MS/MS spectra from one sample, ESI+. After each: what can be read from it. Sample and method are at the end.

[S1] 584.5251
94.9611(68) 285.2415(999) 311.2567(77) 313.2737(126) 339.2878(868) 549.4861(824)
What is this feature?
Fragments: 339.2878 C21H39O3+, 285.2415 C17H33O3+. Lipid: DG 14:0_18:1 (C35H66O5, [M+NH4]+).

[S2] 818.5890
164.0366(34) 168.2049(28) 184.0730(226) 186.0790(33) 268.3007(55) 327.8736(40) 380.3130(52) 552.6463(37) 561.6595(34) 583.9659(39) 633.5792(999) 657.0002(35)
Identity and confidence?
Fragments: 633.5792 C41H77O4+, 380.3130 C23H42NO3+. PS 38:1, C44H84NO10P, [M+H]+; phosphatidylserine by its class-specific fragments.

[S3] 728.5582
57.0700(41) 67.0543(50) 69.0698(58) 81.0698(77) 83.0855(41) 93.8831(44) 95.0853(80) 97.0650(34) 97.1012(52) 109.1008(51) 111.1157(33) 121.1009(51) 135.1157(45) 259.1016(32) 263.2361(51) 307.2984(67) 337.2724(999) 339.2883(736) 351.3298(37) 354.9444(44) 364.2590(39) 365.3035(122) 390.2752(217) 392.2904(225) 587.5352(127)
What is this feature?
Assigned ions: 587.5352 C39H71O3+, 392.2904 C20H43NO4P+, 390.2752 C20H41NO4P+, 365.3035 C23H41O3+, 339.2883 C21H39O3+, 337.2724 C21H37O3+. C41H79NO7P+; most likely C41H78NO7P as [M+H]+. No structure assigned. Likely class: Glycerophospholipids.

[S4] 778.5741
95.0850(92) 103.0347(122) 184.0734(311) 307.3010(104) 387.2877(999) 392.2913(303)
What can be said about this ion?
Fragment formulas: 392.2913 C20H43NO4P+, 387.2877 C25H39O3+, 184.0734 C5H15NO4P+, 95.0850 C7H11+. The ion is C45H81NO7P+. Likely class: Glycerophospholipids.

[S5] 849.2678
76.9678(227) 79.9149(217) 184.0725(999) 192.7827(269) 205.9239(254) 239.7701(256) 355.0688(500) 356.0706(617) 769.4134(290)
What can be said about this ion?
Unassigned.

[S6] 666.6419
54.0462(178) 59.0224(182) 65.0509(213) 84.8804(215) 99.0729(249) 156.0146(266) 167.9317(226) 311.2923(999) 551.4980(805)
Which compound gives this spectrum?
Not annotated.

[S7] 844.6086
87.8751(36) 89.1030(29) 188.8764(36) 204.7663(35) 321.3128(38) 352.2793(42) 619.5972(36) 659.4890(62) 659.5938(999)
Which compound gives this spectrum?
PS 40:2, C46H86NO10P, [M+H]+; phosphatidylserine by its class-specific fragments. Only the total of carbons and double bonds is known.

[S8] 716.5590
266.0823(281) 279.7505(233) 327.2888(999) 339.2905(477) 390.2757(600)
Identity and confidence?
Peaks explained: 390.2757 C20H41NO4P+, 327.2888 C20H39O3+. The ion is C40H79NO7P+. Likely class: Glycerophospholipids.

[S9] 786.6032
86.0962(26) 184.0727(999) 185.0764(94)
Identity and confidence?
[M+H]+ of PC 36:2, C44H84NO8P (rule-based lipid annotation). Only the total of carbons and double bonds is known.

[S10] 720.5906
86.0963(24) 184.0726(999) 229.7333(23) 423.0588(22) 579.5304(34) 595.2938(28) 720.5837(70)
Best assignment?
Level 3: PC O-32:0 | C40H82NO7P | [M+H]+.

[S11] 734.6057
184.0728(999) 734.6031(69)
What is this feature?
C41H85NO7P+; most likely C41H84NO7P as [M+H]+. No structure assigned.

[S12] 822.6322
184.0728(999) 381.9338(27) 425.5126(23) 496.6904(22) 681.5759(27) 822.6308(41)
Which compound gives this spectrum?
Level 3: PC O-40:5 | C48H88NO7P | [M+H]+.

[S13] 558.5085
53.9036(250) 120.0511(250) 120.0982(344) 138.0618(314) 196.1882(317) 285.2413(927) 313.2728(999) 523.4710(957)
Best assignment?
Assigned ions: 523.4710 C33H63O4+, 313.2728 C19H37O3+, 285.2413 C17H33O3+. DG 14:0_16:0, C33H64O5, [M+NH4]+; diacylglycerol by its class-specific fragments.

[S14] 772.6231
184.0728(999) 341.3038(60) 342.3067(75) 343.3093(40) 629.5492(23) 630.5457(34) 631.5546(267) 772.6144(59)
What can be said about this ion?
Fragment formulas: 341.3038 C21H41O3+, 184.0728 C5H15NO4P+. Lipid: PC O-36:2 (C44H86NO7P, [M+H]+).

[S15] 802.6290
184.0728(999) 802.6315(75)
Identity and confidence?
Level 3: PC 37:1 | C45H88NO8P | [M+H]+.

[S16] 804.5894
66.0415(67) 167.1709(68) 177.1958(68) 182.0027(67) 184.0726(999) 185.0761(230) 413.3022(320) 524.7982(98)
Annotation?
The ion is best explained as C47H83NO7P+.

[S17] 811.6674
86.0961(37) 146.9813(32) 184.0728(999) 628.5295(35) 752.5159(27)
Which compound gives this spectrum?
Lipid SM 42:3;O2 (C47H91N2O6P, [M+H]+); chains and positions are not fixed.

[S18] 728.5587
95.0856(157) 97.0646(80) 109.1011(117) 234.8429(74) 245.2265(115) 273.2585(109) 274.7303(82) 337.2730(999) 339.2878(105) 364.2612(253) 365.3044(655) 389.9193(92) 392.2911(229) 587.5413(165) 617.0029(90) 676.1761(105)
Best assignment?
Assigned ions: 392.2911 C20H43NO4P+, 365.3044 C23H41O3+, 337.2730 C21H37O3+, 95.0856 C7H11+. C41H79NO7P+; most likely C41H78NO7P as [M+H]+. No structure assigned. Likely class: Glycerophospholipids.

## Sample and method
Source: Homo sapiens
Acquired on: Thermo Q Exactive Orbitrap
Preparation in this study: Monophasic extraction of cell plates with butanol-methanol 1:1; reversed-phase Acquity CSH C18 (100 x 2.1 mm, 1.7 um) on Q Exactive Orbitrap, positive mode.
Sample metadata: genotype: THEM6 overexpression; strain: CWR22res; extract: butanol-methanol 1:1; material: prostate cancer cells; condition: CWR22res_T6_OE
Dataset: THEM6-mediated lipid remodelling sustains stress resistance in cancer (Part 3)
